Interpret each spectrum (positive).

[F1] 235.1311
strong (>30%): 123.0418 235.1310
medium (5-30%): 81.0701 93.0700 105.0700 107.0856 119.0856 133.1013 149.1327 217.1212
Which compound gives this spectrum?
The ion is C12H20NaO3+. Another ion of the same compound would help confirm this. Estimated probability 0.94. It comes off at 9.2 min.
Fragment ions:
  235.1310: C12H20NaO3+ (precursor)
  149.1327: C11H17+
  133.1013: C10H13+
  123.0418: C5H8NaO2+
  119.0856: C9H11+
  107.0856: C8H11+
  105.0700: C8H9+
  93.0700: C7H9+
  81.0701: C6H9+

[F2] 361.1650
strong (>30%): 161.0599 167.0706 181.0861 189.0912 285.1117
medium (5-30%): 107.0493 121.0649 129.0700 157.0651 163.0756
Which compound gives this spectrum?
The ion is C20H25O6+. Estimated probability 1.00. It comes off at 8.7 min.
Fragment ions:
  285.1117: C17H17O4+
  189.0912: C12H13O2+
  181.0861: C10H13O3+
  167.0706: C9H11O3+
  163.0756: C10H11O2+
  161.0599: C10H9O2+
  157.0651: C11H9O+
  129.0700: C10H9+
  121.0649: C8H9O+
  107.0493: C7H7O+

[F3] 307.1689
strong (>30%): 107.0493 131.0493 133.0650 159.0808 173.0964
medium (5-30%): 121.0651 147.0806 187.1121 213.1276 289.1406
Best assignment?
The ion is C21H23O2+. Estimated probability 0.98. It comes off at 9.1 min.
Fragment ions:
  213.1276: C15H17O+
  187.1121: C13H15O+
  173.0964: C12H13O+
  159.0808: C11H11O+
  147.0806: C10H11O+
  133.0650: C9H9O+
  131.0493: C9H7O+
  121.0651: C8H9O+
  107.0493: C7H7O+

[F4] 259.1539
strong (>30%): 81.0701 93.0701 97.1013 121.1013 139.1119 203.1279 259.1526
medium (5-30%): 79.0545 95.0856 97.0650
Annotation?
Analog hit: 10-Methoxy-10-oxodecanoic acid | COC(=O)CCCCCCCCC(=O)O | [M+H]+ | delta +42.0106 | +C2H2O. (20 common, 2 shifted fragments) Formula C13H22O5, [M+H]+. Treat the relationship as a lead only. It comes off at 9.1 min.
Fragment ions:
  259.1526: C13H23O5+ (precursor)
  203.1279: C10H19O4+
  139.1119: C9H15O+
  121.1013: C9H13+
  97.1013: C7H13+
  97.0650: C6H9O+
  95.0856: C7H11+
  93.0701: C7H9+
  81.0701: C6H9+
  79.0545: C6H7+

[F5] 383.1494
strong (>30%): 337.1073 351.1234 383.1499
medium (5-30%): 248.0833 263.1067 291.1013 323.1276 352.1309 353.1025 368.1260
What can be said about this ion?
The ion is C22H23O6+. Estimated probability 1.00. It comes off at 8.7 min.
Fragment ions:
  383.1499: C22H23O6+ (precursor)
  368.1260: C21H20O6+•
  353.1025: C20H17O6+
  352.1309: C21H20O5+•
  351.1234: C21H19O5+
  337.1073: C20H17O5+
  323.1276: C20H19O4+
  291.1013: C19H15O3+
  263.1067: C18H15O2+
  248.0833: C17H12O2+•

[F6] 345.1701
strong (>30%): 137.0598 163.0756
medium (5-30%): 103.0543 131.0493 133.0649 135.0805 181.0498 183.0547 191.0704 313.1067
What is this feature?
The ion is C20H25O5+. Estimated probability 1.00. It comes off at 8.6 min.
Fragment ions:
  191.0704: C11H11O3+
  181.0498: C9H9O4+
  163.0756: C10H11O2+
  137.0598: C8H9O2+
  135.0805: C9H11O+
  133.0649: C9H9O+
  131.0493: C9H7O+
  103.0543: C8H7+

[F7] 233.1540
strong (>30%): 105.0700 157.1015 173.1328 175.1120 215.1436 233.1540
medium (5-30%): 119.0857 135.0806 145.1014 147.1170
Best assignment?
The ion is C15H21O2+. Estimated probability 1.00. It comes off at 10.0 min.
Fragment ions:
  233.1540: C15H21O2+ (precursor)
  215.1436: C15H19O+
  175.1120: C12H15O+
  173.1328: C13H17+
  157.1015: C12H13+
  147.1170: C11H15+
  145.1014: C11H13+
  135.0806: C9H11O+
  119.0857: C9H11+
  105.0700: C8H9+

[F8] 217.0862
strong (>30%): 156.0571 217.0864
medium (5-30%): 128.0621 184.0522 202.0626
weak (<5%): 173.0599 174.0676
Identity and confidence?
The ion is C13H13O3+. Estimated probability 1.00. It comes off at 8.7 min.
Fragment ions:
  217.0864: C13H13O3+ (precursor)
  202.0626: C12H10O3+•
  184.0522: C12H8O2+•
  173.0599: C11H9O2+
  156.0571: C11H8O+•
  128.0621: C10H8+•

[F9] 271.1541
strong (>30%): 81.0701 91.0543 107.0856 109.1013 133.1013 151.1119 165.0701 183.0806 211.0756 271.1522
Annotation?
The ion is C14H23O5+. Estimated probability 0.93. It comes off at 9.3 min.
Fragment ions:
  271.1522: C14H23O5+ (precursor)
  183.0806: C13H11O+
  151.1119: C10H15O+
  133.1013: C10H13+
  109.1013: C8H13+
  107.0856: C8H11+
  91.0543: C7H7+
  81.0701: C6H9+

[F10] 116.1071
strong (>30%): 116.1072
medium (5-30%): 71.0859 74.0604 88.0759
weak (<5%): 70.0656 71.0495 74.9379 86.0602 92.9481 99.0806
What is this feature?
The ion is C6H14NO+. Estimated probability 1.00. It comes off at 8.8 min.
Fragment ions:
  116.1072: C6H14NO+ (precursor)
  99.0806: C6H11O+
  88.0759: C4H10NO+
  86.0602: C4H8NO+
  74.0604: C3H8NO+
  71.0859: C5H11+
  71.0495: C4H7O+
  70.0656: C4H8N+

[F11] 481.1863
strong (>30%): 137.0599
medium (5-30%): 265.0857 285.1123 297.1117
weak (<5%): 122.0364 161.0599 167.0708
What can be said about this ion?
The ion is C27H29O8+. Estimated probability 0.95. It comes off at 8.8 min.
Fragment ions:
  297.1117: C18H17O4+
  285.1123: C17H17O4+
  265.0857: C17H13O3+
  137.0599: C8H9O2+

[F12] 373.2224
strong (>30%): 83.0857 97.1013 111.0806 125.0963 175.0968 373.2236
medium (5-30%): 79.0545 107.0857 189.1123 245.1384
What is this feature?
Tentative composition C19H33O7+. Estimated probability 0.88. It comes off at 9.6 min.
Fragment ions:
  373.2236: C19H33O7+ (precursor)
  245.1384: C12H21O5+
  189.1123: C9H17O4+
  175.0968: C8H15O4+
  125.0963: C8H13O+
  111.0806: C7H11O+
  107.0857: C8H11+
  97.1013: C7H13+
  83.0857: C6H11+
  79.0545: C6H7+

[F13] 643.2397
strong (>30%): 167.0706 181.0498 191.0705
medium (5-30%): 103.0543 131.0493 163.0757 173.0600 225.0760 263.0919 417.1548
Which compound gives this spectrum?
Neutral formula C33H38O13 ([M+H]+); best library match HDPP-syringaresinol, SMILES COc1cc(C(=O)C(CO)Oc2c(OC)cc(C3OCC4C(c5cc(OC)c(O)c(OC)c5)OCC34)cc2OC)cc(OC)c1O. It comes off at 9.7 min.
Fragment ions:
  417.1548: C22H25O8+
  263.0919: C14H15O5+
  225.0760: C11H13O5+ (piece *C(CO)C(=O)c1cc(OC)c(O)c(OC)c1)
  191.0705: C11H11O3+
  181.0498: C9H9O4+ (piece *C(=O)c1cc(OC)c(O)c(OC)c1)
  173.0600: C11H9O2+
  167.0706: C9H11O3+
  163.0757: C10H11O2+
  131.0493: C9H7O+
  103.0543: C8H7+

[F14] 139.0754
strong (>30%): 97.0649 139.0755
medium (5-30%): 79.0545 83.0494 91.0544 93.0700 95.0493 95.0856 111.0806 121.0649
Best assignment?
The ion is C8H11O2+. Estimated probability 1.00. It comes off at 9.3 min.
Fragment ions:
  139.0755: C8H11O2+ (precursor)
  121.0649: C8H9O+
  111.0806: C7H11O+
  97.0649: C6H9O+
  95.0856: C7H11+
  95.0493: C6H7O+
  93.0700: C7H9+
  91.0544: C7H7+
  83.0494: C5H7O+
  79.0545: C6H7+

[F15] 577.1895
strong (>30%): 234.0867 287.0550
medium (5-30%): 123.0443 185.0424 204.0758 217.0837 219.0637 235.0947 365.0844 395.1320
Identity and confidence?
C26H34NaO13+; most likely C26H34O13 as [M+Na]+. No structure assigned. Estimated probability 0.99. It comes off at 8.6 min.
Fragment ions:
  395.1320: C17H24NaO9+
  365.0844: C15H18NaO9+
  287.0550: C15H11O6+
  235.0947: C11H16NaO4+
  234.0867: C11H15NaO4+•
  219.0637: C10H12NaO4+
  217.0837: C11H14NaO3+
  204.0758: C10H13NaO3+•
  185.0424: C6H10NaO5+
  123.0443: C7H7O2+
Possible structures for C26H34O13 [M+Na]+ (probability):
  COc1cc(C(=O)OCC2OC(Oc3c(OC)cc(CCCO)cc3OC)C(O)C(O)C2O)cc(OC)c1O (in silico) (10%)
  none of these (90%)

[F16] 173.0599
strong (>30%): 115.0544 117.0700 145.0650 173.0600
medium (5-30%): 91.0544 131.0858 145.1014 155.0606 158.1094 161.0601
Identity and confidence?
The ion is C11H9O2+. Estimated probability 1.00. It comes off at 8.7 min.
Fragment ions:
  173.0600: C11H9O2+ (precursor)
  145.0650: C10H9O+
  117.0700: C9H9+
  115.0544: C9H7+
  91.0544: C7H7+

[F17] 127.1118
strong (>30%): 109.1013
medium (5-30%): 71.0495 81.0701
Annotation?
The ion is C8H15O+. Estimated probability 0.99. It comes off at 8.9 min.
Fragment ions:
  109.1013: C8H13+
  81.0701: C6H9+
  71.0495: C4H7O+

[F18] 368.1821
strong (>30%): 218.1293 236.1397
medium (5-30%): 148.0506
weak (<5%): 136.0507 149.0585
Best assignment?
C17H26N3O6+; most likely C17H25N3O6 as [M+H]+. No structure assigned. Estimated probability 0.97. It comes off at 8.6 min.
Fragment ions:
  236.1397: C12H18N3O2+
  218.1293: C12H16N3O+
  148.0506: C7H6N3O+
  136.0507: C6H6N3O+
Possible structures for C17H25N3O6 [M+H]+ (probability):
  CCCCCC(O)c1cnc2ccn(C3OC(CO)C(O)C3O)c(=O)n12 (in silico) (15%)
  none of these (85%)

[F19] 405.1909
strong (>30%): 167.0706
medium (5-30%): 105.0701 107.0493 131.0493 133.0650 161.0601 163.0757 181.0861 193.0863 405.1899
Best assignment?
The ion is C22H29O7+. Estimated probability 1.00. It comes off at 8.9 min.
Fragment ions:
  405.1899: C22H29O7+ (precursor)
  193.0863: C11H13O3+
  181.0861: C10H13O3+
  167.0706: C9H11O3+
  163.0757: C10H11O2+
  161.0601: C10H9O2+
  133.0650: C9H9O+
  131.0493: C9H7O+
  107.0493: C7H7O+
  105.0701: C8H9+

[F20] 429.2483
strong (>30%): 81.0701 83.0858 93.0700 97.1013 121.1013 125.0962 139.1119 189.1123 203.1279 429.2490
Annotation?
The ion is C22H37O8+. Estimated probability 0.98. It comes off at 10.2 min.
Fragment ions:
  429.2490: C22H37O8+ (precursor)
  203.1279: C10H19O4+
  189.1123: C9H17O4+
  139.1119: C9H15O+
  125.0962: C8H13O+
  121.1013: C9H13+
  97.1013: C7H13+
  93.0700: C7H9+
  83.0858: C6H11+
  81.0701: C6H9+

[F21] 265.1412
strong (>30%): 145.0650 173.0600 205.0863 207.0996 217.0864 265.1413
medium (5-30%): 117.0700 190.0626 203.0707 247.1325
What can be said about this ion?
The ion is C13H22NaO4+. Another ion of the same compound would help confirm this. Estimated probability 0.96. It comes off at 8.7 min.
Fragment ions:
  265.1413: C13H22NaO4+ (precursor)
  207.0996: C10H16NaO3+
  145.0650: C10H9O+
  117.0700: C9H9+

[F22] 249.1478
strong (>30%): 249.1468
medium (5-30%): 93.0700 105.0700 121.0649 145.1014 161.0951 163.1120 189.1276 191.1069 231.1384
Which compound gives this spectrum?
Not annotated. It comes off at 9.8 min.

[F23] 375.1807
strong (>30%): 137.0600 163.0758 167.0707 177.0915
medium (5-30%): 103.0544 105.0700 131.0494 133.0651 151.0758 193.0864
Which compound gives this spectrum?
The ion is C21H27O6+. Estimated probability 1.00. It comes off at 8.5 min.
Fragment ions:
  193.0864: C11H13O3+
  177.0915: C11H13O2+
  167.0707: C9H11O3+
  163.0758: C10H11O2+
  151.0758: C9H11O2+
  137.0600: C8H9O2+
  133.0651: C9H9O+
  131.0494: C9H7O+
  105.0700: C8H9+
  103.0544: C8H7+
Possible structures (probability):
  COc1cc(CC(CO)C(CO)Cc2cc(OC)c(O)c(OC)c2)ccc1O as [M+H-H2O]+ (18%)
  COc1cc(CC2COCC2Cc2cc(OC)c(O)c(OC)c2)ccc1O as [M+H]+ (in silico) (4%)
  none of these (78%)

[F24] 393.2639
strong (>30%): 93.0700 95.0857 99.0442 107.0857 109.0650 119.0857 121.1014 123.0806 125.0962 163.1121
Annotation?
Tentative composition C23H37O5+. Another ion of the same compound would help confirm this. Estimated probability 0.90. It comes off at 9.9 min.
Fragment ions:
  163.1121: C11H15O+
  125.0962: C8H13O+
  123.0806: C8H11O+
  121.1014: C9H13+
  119.0857: C9H11+
  109.0650: C7H9O+
  107.0857: C8H11+
  99.0442: C5H7O2+
  95.0857: C7H11+
  93.0700: C7H9+

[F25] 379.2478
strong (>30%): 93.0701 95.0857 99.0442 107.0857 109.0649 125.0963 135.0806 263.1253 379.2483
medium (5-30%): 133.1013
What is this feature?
C22H35O5+; most likely C22H34O5 as [M+H]+. No structure assigned. Estimated probability 0.77. It comes off at 9.8 min.
Fragment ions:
  379.2483: C22H35O5+ (precursor)
  135.0806: C9H11O+
  133.1013: C10H13+
  125.0963: C8H13O+
  109.0649: C7H9O+
  107.0857: C8H11+
  99.0442: C5H7O2+
  95.0857: C7H11+
  93.0701: C7H9+

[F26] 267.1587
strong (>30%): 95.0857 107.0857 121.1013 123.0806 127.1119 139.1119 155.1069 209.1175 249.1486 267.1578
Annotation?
Not annotated. It comes off at 10.1 min.

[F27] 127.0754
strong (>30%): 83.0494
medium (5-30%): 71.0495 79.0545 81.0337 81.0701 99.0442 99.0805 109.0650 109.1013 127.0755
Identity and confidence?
The ion is C7H11O2+. Estimated probability 1.00. It comes off at 9.5 min.
Fragment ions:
  127.0755: C7H11O2+ (precursor)
  109.0650: C7H9O+
  99.0805: C6H11O+
  99.0442: C5H7O2+
  83.0494: C5H7O+
  81.0701: C6H9+
  81.0337: C5H5O+
  79.0545: C6H7+
  71.0495: C4H7O+

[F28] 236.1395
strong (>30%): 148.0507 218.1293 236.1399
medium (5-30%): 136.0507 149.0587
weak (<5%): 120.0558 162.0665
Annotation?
The ion is C12H18N3O2+. Estimated probability 1.00. It comes off at 8.6 min.
Fragment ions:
  236.1399: C12H18N3O2+ (precursor)
  218.1293: C12H16N3O+
  162.0665: C8H8N3O+
  149.0587: C7H7N3O+•
  148.0507: C7H6N3O+
  136.0507: C6H6N3O+

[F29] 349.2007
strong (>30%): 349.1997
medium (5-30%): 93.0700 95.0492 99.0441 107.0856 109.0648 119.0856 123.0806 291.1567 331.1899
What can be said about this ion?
The ion is C20H29O5+. Estimated probability 0.99. It comes off at 9.2 min.
Fragment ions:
  349.1997: C20H29O5+ (precursor)
  331.1899: C20H27O4+
  123.0806: C8H11O+
  119.0856: C9H11+
  109.0648: C7H9O+
  107.0856: C8H11+
  99.0441: C5H7O2+
  95.0492: C6H7O+
  93.0700: C7H9+

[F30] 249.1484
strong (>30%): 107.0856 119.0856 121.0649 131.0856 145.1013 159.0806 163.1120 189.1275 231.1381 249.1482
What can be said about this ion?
The ion is C15H21O3+. Estimated probability 1.00. May be an in-source fragment of F26. It comes off at 10.2 min.
Fragment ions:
  249.1482: C15H21O3+ (precursor)
  231.1381: C15H19O2+
  189.1275: C13H17O+
  163.1120: C11H15O+
  159.0806: C11H11O+
  145.1013: C11H13+
  131.0856: C10H11+
  121.0649: C8H9O+
  119.0856: C9H11+
  107.0856: C8H11+

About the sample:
Sample origin: Solanum lycopersicum
MS platform: Q Exactive
This injection: extract: methanol-water (1:1); method: Scherzo column, positive ESI, Q Exactive; material: Placenta
Data set: Tomato Endophyte Positive Mode
Tags: Tomato, Endophyte
